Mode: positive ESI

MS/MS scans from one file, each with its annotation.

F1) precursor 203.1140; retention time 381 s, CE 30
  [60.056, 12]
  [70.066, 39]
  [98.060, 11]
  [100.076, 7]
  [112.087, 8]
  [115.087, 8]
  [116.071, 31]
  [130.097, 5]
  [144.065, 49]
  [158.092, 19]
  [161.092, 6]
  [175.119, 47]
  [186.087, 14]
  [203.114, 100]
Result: Composition C7H15N4O3+; not identified further. Estimated probability 1.00.

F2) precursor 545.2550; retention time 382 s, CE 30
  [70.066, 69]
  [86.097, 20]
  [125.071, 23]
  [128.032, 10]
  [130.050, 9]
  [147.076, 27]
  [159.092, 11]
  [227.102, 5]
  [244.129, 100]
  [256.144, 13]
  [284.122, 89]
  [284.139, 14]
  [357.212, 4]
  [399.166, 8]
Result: C20H38N6NaO10+; most likely C10H19N3O5 as [2M+Na]+. No structure assigned. Likely class: Polypeptides. This ion alone may not settle the call. Estimated probability 0.92.

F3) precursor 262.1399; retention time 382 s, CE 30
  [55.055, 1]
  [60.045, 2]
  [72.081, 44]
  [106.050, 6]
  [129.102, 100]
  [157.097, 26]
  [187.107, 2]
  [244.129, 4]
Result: Composition C10H20N3O5+; not identified further. Estimated probability 1.00.

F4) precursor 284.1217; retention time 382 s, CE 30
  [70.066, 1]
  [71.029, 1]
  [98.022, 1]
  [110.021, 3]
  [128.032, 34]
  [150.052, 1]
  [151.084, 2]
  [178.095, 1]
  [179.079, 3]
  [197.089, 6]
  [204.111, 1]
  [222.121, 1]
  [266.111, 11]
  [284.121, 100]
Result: C10H19N3NaO5+; most likely C10H19N3O5 as [M+Na]+. No structure assigned. This ion alone may not settle the call. Estimated probability 0.93.

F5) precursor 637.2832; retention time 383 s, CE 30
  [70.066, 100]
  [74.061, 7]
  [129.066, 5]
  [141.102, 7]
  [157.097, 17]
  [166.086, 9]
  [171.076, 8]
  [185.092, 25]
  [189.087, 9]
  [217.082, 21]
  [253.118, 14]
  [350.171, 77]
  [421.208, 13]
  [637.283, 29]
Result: Assigned ions: 350.171 C17H24N3O5+, 253.118 C12H17N2O4+, 217.082 C8H13N2O5+, 185.092 C8H13N2O3+, 157.097 C7H13N2O2+, 70.066 C4H8N+. C28H41N6O11+; most likely C28H40N6O11 as [M+H]+. No structure assigned. Estimated probability 0.99.
Chance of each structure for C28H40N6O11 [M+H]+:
- CC(NC(=O)C(CC(=O)O)NC(=O)C(N)C(C)O)C(=O)N1CCCC1C(=O)NC(CO)C(=O)NC(Cc1ccccc1)C(=O)O (in silico): 15%
- other: 85%

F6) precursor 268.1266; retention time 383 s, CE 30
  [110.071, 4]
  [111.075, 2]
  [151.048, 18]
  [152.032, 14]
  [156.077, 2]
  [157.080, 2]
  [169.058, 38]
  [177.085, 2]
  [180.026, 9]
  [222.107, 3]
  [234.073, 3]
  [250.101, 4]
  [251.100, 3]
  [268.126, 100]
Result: Fragments: 169.058 C5H10N2NaO3+, 152.032 C5H7NNaO3+, 151.048 C5H8N2NaO2+. C10H19N3NaO4+; most likely C10H19N3O4 as [M+Na]+. No structure assigned. Estimated probability 0.97.
Chance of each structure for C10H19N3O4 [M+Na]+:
- H-Val-Gln-OH, CC(C)C(N)C(=O)NC(CCC(N)=O)C(=O)O: 29%
- Glutaminyl-Valine, CC(C)C(NC(=O)C(N)CCC(N)=O)C(=O)O: 6%
- other: 65%

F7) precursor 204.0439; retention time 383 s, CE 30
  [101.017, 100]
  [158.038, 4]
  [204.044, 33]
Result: C6H10N3O3S+; most likely C6H9N3O3S as [M+H]+. No structure assigned. Likely class: Carboxylic acids and derivatives. Estimated probability 0.99.
Chance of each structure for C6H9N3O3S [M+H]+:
- NC1=NC(C(=O)NCC(=O)O)CS1 (in silico): 14%
- other: 86%

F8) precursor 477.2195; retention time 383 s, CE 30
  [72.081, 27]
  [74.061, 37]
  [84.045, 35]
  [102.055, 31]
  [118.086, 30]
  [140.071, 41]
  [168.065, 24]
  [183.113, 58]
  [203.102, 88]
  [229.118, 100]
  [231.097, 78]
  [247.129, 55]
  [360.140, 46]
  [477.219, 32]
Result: C19H33N4O10+; most likely C19H32N4O10 as [M+H]+. No structure assigned. Estimated probability 1.00.
Chance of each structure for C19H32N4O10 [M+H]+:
- CC(C)C(NC(=O)C(CCC(=O)O)NC(=O)C(CCC(=O)O)NC(=O)C(N)C(C)O)C(=O)O (in silico): 16%
- other: 84%

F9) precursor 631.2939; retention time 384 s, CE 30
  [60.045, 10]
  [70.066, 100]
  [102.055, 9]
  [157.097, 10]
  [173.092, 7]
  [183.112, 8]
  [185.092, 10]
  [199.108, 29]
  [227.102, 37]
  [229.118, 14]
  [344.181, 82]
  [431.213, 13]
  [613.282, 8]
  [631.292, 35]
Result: Assigned ions: 344.181 C15H26N3O6+, 227.102 C10H15N2O4+, 199.108 C9H15N2O3+, 70.066 C4H8N+. C26H43N6O12+; most likely C26H42N6O12 as [M+H]+. No structure assigned. Estimated probability 0.95.

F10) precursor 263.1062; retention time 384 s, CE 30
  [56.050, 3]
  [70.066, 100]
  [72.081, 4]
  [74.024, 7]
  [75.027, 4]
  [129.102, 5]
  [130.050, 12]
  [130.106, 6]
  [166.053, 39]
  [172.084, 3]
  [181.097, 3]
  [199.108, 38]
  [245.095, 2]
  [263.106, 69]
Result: C10H19N2O4S+; most likely C10H18N2O4S as [M+H]+. No structure assigned. Estimated probability 0.98.
Chance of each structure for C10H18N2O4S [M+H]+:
- CS(=O)CCC(NC(=O)C1CCCN1)C(=O)O (in silico): 21%
- other: 79%

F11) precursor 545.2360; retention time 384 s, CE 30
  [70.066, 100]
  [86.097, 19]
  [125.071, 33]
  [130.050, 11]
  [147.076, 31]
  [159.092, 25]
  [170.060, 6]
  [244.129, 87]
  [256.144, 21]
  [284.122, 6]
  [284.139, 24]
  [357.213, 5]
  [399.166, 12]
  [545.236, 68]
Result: C25H33N6O8+; most likely C25H32N6O8 as [M+H]+. No structure assigned. Estimated probability 0.97.
Chance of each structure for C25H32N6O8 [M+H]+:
- NC(=O)CCC(NC(=O)C(CC(=O)O)NC(=O)C(Cc1c[nH]c2ccccc12)NC(=O)C1CCCN1)C(=O)O (in silico): 18%
- other: 82%

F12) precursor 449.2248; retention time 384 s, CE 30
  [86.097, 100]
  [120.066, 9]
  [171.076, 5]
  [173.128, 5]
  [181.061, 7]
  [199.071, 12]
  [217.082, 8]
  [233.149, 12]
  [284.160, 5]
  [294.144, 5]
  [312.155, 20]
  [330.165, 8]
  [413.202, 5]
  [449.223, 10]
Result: C18H33N4O9+; most likely C18H32N4O9 as [M+H]+. No structure assigned. Estimated probability 0.99.
Chance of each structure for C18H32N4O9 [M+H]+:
- CCC(C)C(NC(=O)C(CO)NC(=O)C(N)CCC(=O)O)C(=O)NC(C(=O)O)C(C)O (in silico): 9%
- CC(C)CC(NC(=O)C(CO)NC(=O)C(N)CCC(=O)O)C(=O)NC(C(=O)O)C(C)O (in silico): 3%
- other: 88%

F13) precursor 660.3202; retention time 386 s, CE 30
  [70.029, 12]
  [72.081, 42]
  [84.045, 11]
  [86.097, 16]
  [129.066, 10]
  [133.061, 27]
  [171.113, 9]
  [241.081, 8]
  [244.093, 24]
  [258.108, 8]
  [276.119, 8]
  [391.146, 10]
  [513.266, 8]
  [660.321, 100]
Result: Peaks explained: 244.093 C9H14N3O5+, 133.061 C4H9N2O3+, 72.081 C4H10N+. C27H46N7O12+; most likely C27H45N7O12 as [M+H]+. No structure assigned. Likely class: Polypeptides. Estimated probability 0.93.
Chance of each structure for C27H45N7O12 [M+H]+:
- CCC(C)C(N)C(=O)NCC(=O)NC(C(=O)NC(CC(=O)O)C(=O)NC(CCC(N)=O)C(=O)NC(CCC(=O)O)C(=O)O)C(C)C (in silico): 21%
- other: 79%

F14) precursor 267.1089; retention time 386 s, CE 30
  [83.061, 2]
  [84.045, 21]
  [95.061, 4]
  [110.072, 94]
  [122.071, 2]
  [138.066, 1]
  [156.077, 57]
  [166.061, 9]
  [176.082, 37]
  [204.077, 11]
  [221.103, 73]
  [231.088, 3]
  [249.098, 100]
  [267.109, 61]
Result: Peaks explained: 249.098 C11H13N4O3+, 221.103 C10H13N4O2+, 156.077 C6H10N3O2+, 110.072 C5H8N3+. Composition C11H15N4O4+; not identified further. Estimated probability 1.00.

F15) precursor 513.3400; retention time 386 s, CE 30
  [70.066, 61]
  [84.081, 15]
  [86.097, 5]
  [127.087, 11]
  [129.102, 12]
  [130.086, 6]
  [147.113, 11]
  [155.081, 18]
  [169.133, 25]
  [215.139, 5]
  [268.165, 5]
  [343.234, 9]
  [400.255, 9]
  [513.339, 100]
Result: C24H45N6O6+; most likely C24H44N6O6 as [M+H]+. No structure assigned. Estimated probability 0.99.

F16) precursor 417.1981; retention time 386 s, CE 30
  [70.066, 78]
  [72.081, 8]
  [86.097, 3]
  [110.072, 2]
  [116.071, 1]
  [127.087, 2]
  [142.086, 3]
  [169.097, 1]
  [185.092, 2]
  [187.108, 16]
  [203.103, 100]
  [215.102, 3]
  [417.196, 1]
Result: C17H29N4O8+; most likely C17H28N4O8 as [M+H]+. No structure assigned. Estimated probability 0.95.
Chance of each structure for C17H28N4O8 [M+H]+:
- CC(C)C(NC(=O)C(N)CC(=O)O)C(=O)N1CCCC1C(=O)NC(CO)C(=O)O (in silico): 16%
- other: 84%

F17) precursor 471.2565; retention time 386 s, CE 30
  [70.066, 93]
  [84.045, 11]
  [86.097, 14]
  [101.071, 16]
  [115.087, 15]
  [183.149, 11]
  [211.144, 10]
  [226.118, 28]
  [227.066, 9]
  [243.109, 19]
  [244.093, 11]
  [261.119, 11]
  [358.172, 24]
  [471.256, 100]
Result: C20H35N6O7+; most likely C20H34N6O7 as [M+H]+. No structure assigned. Estimated probability 0.99.

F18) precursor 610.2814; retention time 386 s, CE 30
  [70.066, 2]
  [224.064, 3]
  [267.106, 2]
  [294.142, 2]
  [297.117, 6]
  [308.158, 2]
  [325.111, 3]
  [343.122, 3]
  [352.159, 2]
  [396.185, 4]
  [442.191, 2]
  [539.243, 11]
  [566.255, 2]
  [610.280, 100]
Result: C24H41N7NaO10+; most likely C24H41N7O10 as [M+Na]+. No structure assigned. Likely class: Carboxylic acids and derivatives. Estimated probability 0.96.

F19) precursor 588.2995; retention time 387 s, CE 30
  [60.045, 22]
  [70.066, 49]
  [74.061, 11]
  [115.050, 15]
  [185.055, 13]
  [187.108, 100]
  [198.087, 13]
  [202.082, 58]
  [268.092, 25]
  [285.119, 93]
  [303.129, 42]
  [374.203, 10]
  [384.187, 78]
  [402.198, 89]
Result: C24H42N7O10+; most likely C24H41N7O10 as [M+H]+. No structure assigned. Likely class: Carboxylic acids and derivatives. Estimated probability 0.98.

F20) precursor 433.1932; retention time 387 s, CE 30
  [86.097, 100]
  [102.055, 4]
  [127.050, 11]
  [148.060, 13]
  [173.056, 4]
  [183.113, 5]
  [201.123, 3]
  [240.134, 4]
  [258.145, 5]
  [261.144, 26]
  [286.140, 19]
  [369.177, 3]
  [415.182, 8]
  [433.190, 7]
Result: C17H29N4O9+; most likely C17H28N4O9 as [M+H]+. No structure assigned. Estimated probability 0.98.
Chance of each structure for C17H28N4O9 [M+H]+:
- CC(C)CC(NC(=O)C(CC(=O)O)NC(=O)CN)C(=O)NC(CCC(=O)O)C(=O)O (in silico): 19%
- other: 81%
